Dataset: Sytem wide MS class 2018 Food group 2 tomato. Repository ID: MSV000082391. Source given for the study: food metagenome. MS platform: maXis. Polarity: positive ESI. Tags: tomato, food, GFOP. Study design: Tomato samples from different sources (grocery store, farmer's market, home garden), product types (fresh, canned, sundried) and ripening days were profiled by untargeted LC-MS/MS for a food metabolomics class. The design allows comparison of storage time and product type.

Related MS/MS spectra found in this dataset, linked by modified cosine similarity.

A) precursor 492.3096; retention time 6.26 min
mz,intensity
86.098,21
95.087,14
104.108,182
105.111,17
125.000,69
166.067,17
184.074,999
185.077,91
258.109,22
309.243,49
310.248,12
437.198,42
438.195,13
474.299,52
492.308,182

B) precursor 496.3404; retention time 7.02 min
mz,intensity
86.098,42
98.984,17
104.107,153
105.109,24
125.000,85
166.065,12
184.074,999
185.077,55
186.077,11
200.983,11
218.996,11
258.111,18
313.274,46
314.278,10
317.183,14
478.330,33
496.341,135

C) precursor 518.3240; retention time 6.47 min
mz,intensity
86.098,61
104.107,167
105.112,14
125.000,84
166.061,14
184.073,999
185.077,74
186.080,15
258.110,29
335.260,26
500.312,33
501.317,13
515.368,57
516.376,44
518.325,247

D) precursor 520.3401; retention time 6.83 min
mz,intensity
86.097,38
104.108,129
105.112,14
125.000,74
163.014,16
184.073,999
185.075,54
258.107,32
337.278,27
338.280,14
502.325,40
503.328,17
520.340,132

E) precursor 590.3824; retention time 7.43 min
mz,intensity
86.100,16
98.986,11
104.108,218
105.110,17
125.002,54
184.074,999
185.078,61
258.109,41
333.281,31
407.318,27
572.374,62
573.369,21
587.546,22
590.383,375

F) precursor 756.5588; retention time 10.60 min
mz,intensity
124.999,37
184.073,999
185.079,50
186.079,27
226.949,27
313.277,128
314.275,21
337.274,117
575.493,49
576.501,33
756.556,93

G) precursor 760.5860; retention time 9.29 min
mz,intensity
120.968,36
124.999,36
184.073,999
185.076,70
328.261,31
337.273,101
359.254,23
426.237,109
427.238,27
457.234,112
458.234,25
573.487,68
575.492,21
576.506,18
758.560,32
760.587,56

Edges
B = A +H4 (4.031)
D = B +C2 (24.000)
E = B +C6H6O (94.042)
F = B +C18H28O (260.218)
D = C +H2 (2.016)
G = F +H4 (4.027)

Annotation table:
A: Lipid: LPC 16:2 (C24H46NO7P, [M+H]+). Double-bond position and branching are not determined.
B: Assigned ions: 313.274 C19H37O3+, 184.074 C5H15NO4P+, 125.000 C2H6O4P+, 104.107 C5H14NO+. Lipid: LPC 16:0 (C24H50NO7P, [M+H]+).
D: Fragments: 184.073 C5H15NO4P+, 125.000 C2H6O4P+, 104.108 C5H14NO+. Level 3: LPC 18:2 | C26H50NO7P | [M+H]+.
E: Ion C30H57NO8P+, likely [M+H]+ of C30H56NO8P; structure open. Likely class: Glycerophospholipids.
F: Ion C42H79NO8P+, likely [M+H]+ of C42H78NO8P; structure open. Likely class: Glycerophospholipids. (p = 0.95)
C: Lipid: LPC 18:3 (C26H48NO7P, [M+H]+).
G: [M+H]+ of PC 34:1, C42H82NO8P (rule-based lipid annotation). Sum composition; the individual chains are not resolved.
